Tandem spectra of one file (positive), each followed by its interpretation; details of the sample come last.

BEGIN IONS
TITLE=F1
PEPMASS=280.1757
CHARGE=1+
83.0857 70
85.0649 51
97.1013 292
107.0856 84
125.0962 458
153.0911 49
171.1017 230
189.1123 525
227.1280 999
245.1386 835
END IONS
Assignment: Likely formula C12H22O6 ([M+NH4]+, ion C12H26NO6+). Retention time: 304 s.
Peak formulas, by exact mass: 245.1386 C12H21O5+ (H2O + NH3 lost) | 227.1280 C12H19O4+ (2 H2O + NH3 lost) | 189.1123 C9H17O4+ (C3H9NO2 lost) | 171.1017 C9H15O3+ | 153.0911 C9H13O2+ | 125.0962 C8H13O+ | 107.0856 C8H11+ | 97.1013 C7H13+ | 85.0649 C5H9O+ | 83.0857 C6H11+

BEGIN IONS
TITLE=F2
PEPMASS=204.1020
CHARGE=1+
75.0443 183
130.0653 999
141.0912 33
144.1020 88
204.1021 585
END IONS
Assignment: Ion formula C12H14NO2+; adduct and structure open. Retention time: 263 s.
Peak formulas, by exact mass: 204.1021 C12H14NO2+ precursor | 130.0653 C9H8N+ (C3H6O2 lost) | 75.0443 C3H7O2+

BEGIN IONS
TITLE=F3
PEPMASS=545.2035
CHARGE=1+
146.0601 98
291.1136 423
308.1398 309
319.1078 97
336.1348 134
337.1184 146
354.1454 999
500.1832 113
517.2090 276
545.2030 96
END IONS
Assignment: Likely formula C29H28N4O7 ([M+H]+, ion C29H29N4O7+). Likely class: Carboxylic acids and derivatives. Retention time: 187 s.
Peak formulas, by exact mass: 545.2030 C29H29N4O7+ precursor | 517.2090 C28H29N4O6+ (CO lost) | 500.1832 C28H26N3O6+ (CH3NO lost) | 354.1454 C19H20N3O4+ | 337.1184 C19H17N2O4+ | 336.1348 C19H18N3O3+ | 319.1078 C19H15N2O3+ | 308.1398 C18H18N3O2+ | 291.1136 C18H15N2O2+ | 146.0601 C9H8NO+

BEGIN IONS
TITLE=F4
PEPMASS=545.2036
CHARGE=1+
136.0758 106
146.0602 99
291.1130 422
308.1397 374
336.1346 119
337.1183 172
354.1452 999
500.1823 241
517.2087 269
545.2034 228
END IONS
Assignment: Likely formula C29H28N4O7 ([M+H]+, ion C29H29N4O7+). Likely class: Carboxylic acids and derivatives. Retention time: 233 s.
Peak formulas, by exact mass: 545.2034 C29H29N4O7+ precursor | 517.2087 C28H29N4O6+ (CO lost) | 500.1823 C28H26N3O6+ (CH3NO lost) | 354.1452 C19H20N3O4+ | 337.1183 C19H17N2O4+ | 336.1346 C19H18N3O3+ | 308.1397 C18H18N3O2+ | 291.1130 C18H15N2O2+ | 146.0602 C9H8NO+ | 136.0758 C8H10NO+

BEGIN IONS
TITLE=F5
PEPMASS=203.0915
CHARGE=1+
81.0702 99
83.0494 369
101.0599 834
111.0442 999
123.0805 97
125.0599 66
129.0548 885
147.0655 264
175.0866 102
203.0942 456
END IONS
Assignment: Ion formula C9H15O5+; adduct and structure open. Retention time: 156 s.
Peak formulas, by exact mass: 147.0655 C6H11O4+ (C3H4O lost) | 129.0548 C6H9O3+ (C3H6O2 lost) | 125.0599 C7H9O2+ (C2H6O3 lost) | 123.0805 C8H11O+ (CH4O4 lost) | 111.0442 C6H7O2+ (C3H8O3 lost) | 101.0599 C5H9O2+ | 83.0494 C5H7O+ | 81.0702 C6H9+
Candidates, with the chance of each: 6-(2,3-dihydroxypropoxy)-6-oxohexanoic acid, O=C(O)CCCCC(=O)OCC(O)CO as [M+H-H2O]+, p=0.09 | 6-(oxiran-2-ylmethoxy)-6-oxohexanoic acid, O=C(O)CCCCC(=O)OCC1CO1 as [M+H]+, p=0.03 | O=C1CCCCC(=O)OCC(O)CO1 as [M+H]+ (in silico), p=0.03 | something else, p=0.85

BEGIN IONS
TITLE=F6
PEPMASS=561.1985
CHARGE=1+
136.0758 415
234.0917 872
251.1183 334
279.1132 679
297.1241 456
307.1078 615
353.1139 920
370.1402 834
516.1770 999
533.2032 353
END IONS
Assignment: Likely formula C29H28N4O8 ([M+H]+, ion C29H29N4O8+). Retention time: 221 s.
Peak formulas, by exact mass: 533.2032 C28H29N4O7+ (CO lost) | 516.1770 C28H26N3O7+ (CH3NO lost) | 370.1402 C19H20N3O5+ | 353.1139 C19H17N2O5+ | 307.1078 C18H15N2O3+ | 297.1241 C17H17N2O3+ | 279.1132 C17H15N2O2+ | 251.1183 C16H15N2O+ | 234.0917 C16H12NO+ | 136.0758 C8H10NO+

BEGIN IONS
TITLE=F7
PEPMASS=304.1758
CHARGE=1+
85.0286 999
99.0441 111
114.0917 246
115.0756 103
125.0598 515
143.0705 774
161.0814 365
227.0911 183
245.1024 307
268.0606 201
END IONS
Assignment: acylcarnitine; CAR 7:1;O2; C14H25NO6; [M+H]+. Retention time: 162 s.
Peak formulas, by exact mass: 245.1024 C11H17O6+ (C3H9N lost) | 227.0911 C11H15O5+ (C3H11NO lost) | 161.0814 C7H13O4+ | 143.0705 C7H11O3+ | 125.0598 C7H9O2+ | 115.0756 C6H11O2+ | 114.0917 C6H12NO+ | 99.0441 C5H7O2+ | 85.0286 C4H5O2+

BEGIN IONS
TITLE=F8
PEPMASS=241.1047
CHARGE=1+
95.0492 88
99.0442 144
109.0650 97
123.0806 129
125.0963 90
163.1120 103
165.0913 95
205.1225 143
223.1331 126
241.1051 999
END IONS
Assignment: Likely formula C10H18O5 ([M+Na]+, ion C10H18NaO5+). Another ion of the same compound would help confirm this. Retention time: 254 s.
Peak formulas, by exact mass: 241.1051 C10H18NaO5+ precursor | 165.0913 C10H13O2+ (H5NaO3 lost) | 125.0963 C8H13O+ | 123.0806 C8H11O+ | 109.0650 C7H9O+ | 99.0442 C5H7O2+ | 95.0492 C6H7O+

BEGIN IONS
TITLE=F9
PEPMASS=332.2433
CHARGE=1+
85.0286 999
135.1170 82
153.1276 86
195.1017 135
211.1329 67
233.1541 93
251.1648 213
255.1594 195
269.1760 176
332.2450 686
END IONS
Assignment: acylcarnitine; CAR 10:0;O; C17H33NO5; [M+H]+. Retention time: 293 s.
Peak formulas, by exact mass: 332.2450 C17H34NO5+ precursor | 269.1760 C15H25O4+ (C2H9NO lost) | 255.1594 C14H23O4+ (C3H11NO lost) | 251.1648 C15H23O3+ (C2H11NO2 lost) | 233.1541 C15H21O2+ (C2H13NO3 lost) | 153.1276 C10H17O+ | 135.1170 C10H15+ | 85.0286 C4H5O2+

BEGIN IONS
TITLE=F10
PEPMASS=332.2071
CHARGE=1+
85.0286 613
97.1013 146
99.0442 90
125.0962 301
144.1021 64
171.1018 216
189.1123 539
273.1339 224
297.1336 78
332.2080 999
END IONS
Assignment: Fragments are those of a acylcarnitine. Mass fits CAR 9:1;O2, C16H29NO6, as [M+H]+. The places of the oxygens and of any double bond are not determined. Retention time: 254 s.
Peak formulas, by exact mass: 332.2080 C16H30NO6+ precursor | 273.1339 C13H21O6+ (C3H9N lost) | 189.1123 C9H17O4+ | 171.1018 C9H15O3+ | 144.1021 C7H14NO2+ | 125.0962 C8H13O+ | 99.0442 C5H7O2+ | 97.1013 C7H13+ | 85.0286 C4H5O2+

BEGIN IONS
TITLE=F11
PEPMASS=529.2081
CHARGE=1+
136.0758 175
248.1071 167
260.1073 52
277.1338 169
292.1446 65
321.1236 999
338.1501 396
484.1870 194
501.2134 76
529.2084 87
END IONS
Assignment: Likely formula C29H28N4O6 ([M+H]+, ion C29H29N4O6+). Likely class: Carboxylic acids and derivatives. Retention time: 295 s.
Peak formulas, by exact mass: 529.2084 C29H29N4O6+ precursor | 501.2134 C28H29N4O5+ (CO lost) | 484.1870 C28H26N3O5+ (CH3NO lost) | 338.1501 C19H20N3O3+ | 321.1236 C19H17N2O3+ | 292.1446 C18H18N3O+ | 277.1338 C18H17N2O+ | 260.1073 C18H14NO+ | 248.1071 C17H14NO+ | 136.0758 C8H10NO+
Candidates for C29H28N4O6 [M+H]+, with the chance of each: NC1Cc2ccc(O)c(c2)-c2ccc3[nH]cc(c3c2)CC(C(=O)O)NC(=O)C(Cc2ccc(O)cc2)NC1=O (in silico), p=0.07 | NC1Cc2ccc(O)c(c2)-n2cc(c3ccccc32)CC(C(=O)O)NC(=O)C(Cc2ccc(O)cc2)NC1=O, p=0.05 | something else, p=0.88

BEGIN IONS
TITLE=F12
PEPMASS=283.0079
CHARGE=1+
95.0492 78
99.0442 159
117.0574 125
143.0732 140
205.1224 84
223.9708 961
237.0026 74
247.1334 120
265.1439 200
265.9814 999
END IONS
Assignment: Likely formula C11H11BrN2O2 ([M+H]+, ion C11H12BrN2O2+). Likely class: Indoles and derivatives. Retention time: 267 s.
Peak formulas, by exact mass: 265.9814 C11H9BrNO2+ (NH3 lost) | 237.0026 C10H10BrN2+ (CH2O2 lost) | 223.9708 C9H7BrNO+ (C2H5NO lost) | 143.0732 C10H9N+• | 117.0574 C8H7N+• | 99.0442 C5H7O2+ | 95.0492 C6H7O+
Candidates for C11H11BrN2O2 [M+H]+, with the chance of each: 5-Bromo-tryptophan, NC(Cc1c[nH]c2ccc(Br)cc12)C(=O)O, p=0.21 | 2-amino-3-(6-bromo-1H-indol-3-yl)propanoic acid, NC(Cc1c[nH]c2cc(Br)ccc12)C(=O)O, p=0.18 | something else, p=0.61

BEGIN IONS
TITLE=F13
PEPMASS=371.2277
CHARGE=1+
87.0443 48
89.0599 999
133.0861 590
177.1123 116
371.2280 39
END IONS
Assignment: Ion formula C16H35O9+; adduct and structure open. Likely class: Organooxygen compounds. Retention time: 218 s.
Peak formulas, by exact mass: 371.2280 C16H35O9+ precursor | 177.1123 C8H17O4+ | 133.0861 C6H13O3+ | 89.0599 C4H9O2+ | 87.0443 C4H7O2+

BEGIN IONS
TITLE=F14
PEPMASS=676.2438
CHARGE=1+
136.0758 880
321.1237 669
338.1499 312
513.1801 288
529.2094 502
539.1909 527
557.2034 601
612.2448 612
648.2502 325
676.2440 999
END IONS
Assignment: Likely formula C34H37N5O8S ([M+H]+, ion C34H38N5O8S+). Likely class: Carboxylic acids and derivatives. Retention time: 296 s.
Peak formulas, by exact mass: 676.2440 C34H38N5O8S+ precursor | 648.2502 C33H38N5O7S+ (CO lost) | 612.2448 C33H34N5O7+ (CH4OS lost) | 557.2034 C30H29N4O7+ | 529.2094 C29H29N4O6+ | 136.0758 C8H10NO+

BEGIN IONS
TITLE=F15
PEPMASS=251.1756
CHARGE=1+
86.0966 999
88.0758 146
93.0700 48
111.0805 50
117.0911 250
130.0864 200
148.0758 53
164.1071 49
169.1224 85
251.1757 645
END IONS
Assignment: Tentative: Lidocaine-N-Oxide (C14H22N2O2, [M+H]+), CC[N+]([O-])(CC)CC(=O)Nc1c(C)cccc1C, or a close isomer. (Organic acids and derivatives > Carboxylic acids and derivatives). Retention time: 271 s.
Peak formulas, by exact mass: 251.1757 C14H23N2O2+ precursor | 164.1071 C10H14NO+ (C4H9NO lost) | 148.0758 C9H10NO+ | 130.0864 C6H12NO2+ | 88.0758 C4H10NO+ | 86.0966 C5H12N+

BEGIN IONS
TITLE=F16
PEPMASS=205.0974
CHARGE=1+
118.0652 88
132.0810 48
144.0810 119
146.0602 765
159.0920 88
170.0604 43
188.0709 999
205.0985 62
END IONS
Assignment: Putatively Tryptophan (C11H12N2O2, [M+H]+): NC(Cc1c[nH]c2ccccc12)C(=O)O The isomer O=C(O)CNCc1c[nH]c2ccccc12 fits about as well. Retention time: 159 s.
Peak formulas, by exact mass: 205.0985 C11H13N2O2+ precursor | 188.0709 C11H10NO2+ (NH3 lost) | 170.0604 C11H8NO+ (H2O + NH3 lost) | 159.0920 C10H11N2+ (CH2O2 lost) | 146.0602 C9H8NO+ (C2H5NO lost) | 144.0810 C10H10N+ (CH3NO2 lost) | 132.0810 C9H10N+ (C2H3NO2 lost) | 118.0652 C8H8N+ (C3H5NO2 lost)

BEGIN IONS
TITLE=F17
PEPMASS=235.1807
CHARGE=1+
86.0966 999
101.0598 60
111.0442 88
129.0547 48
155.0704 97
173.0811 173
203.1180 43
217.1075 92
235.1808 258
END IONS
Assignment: Likely formula C14H22N2O ([M+H]+, ion C14H23N2O+). Likely class: Benzene and substituted derivatives. Retention time: 208 s.
Peak formulas, by exact mass: 235.1808 C14H23N2O+ precursor | 86.0966 C5H12N+

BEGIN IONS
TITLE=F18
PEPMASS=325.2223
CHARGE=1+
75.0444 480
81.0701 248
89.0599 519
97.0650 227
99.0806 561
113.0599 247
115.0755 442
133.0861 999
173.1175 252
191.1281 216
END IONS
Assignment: Likely formula C15H32O7 ([M+H]+, ion C15H33O7+). Retention time: 265 s.
Peak formulas, by exact mass: 191.1281 C9H19O4+ | 173.1175 C9H17O3+ | 133.0861 C6H13O3+ | 115.0755 C6H11O2+ | 113.0599 C6H9O2+ | 99.0806 C6H11O+ | 97.0650 C6H9O+ | 89.0599 C4H9O2+ | 81.0701 C6H9+ | 75.0444 C3H7O2+

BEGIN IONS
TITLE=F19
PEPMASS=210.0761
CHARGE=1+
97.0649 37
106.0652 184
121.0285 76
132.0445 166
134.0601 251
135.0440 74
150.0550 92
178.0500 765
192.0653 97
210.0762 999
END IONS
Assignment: Likely formula C10H11NO4 ([M+H]+, ion C10H12NO4+). Retention time: 261 s.
Peak formulas, by exact mass: 210.0762 C10H12NO4+ precursor | 192.0653 C10H10NO3+ (H2O lost) | 178.0500 C9H8NO3+ (CH4O lost) | 150.0550 C8H8NO2+ (C2H4O2 lost) | 135.0440 C8H7O2+ (C2H5NO2 lost) | 134.0601 C8H8NO+ (C2H4O3 lost) | 132.0445 C8H6NO+ (C2H6O3 lost) | 121.0285 C7H5O2+ (C3H7NO2 lost) | 106.0652 C7H8N+ | 97.0649 C6H9O+

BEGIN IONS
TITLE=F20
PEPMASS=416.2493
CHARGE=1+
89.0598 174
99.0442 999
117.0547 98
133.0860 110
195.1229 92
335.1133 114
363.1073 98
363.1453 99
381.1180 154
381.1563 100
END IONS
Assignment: Likely formula C17H34O10 ([M+NH4]+, ion C17H38NO10+). Retention time: 238 s.
Peak formulas, by exact mass: 195.1229 C8H19O5+ | 133.0860 C6H13O3+ | 117.0547 C5H9O3+ | 99.0442 C5H7O2+ | 89.0598 C4H9O2+

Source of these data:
Source given for the study: environmental samples
Acquired on: Q Exactive
Study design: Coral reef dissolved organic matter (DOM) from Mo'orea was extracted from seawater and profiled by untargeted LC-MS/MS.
Method: Q Exactive LC-MS/MS, PPL extract
Material: seawater DOM (PPL extract)
Setting: coral reef, Mo'orea
Project: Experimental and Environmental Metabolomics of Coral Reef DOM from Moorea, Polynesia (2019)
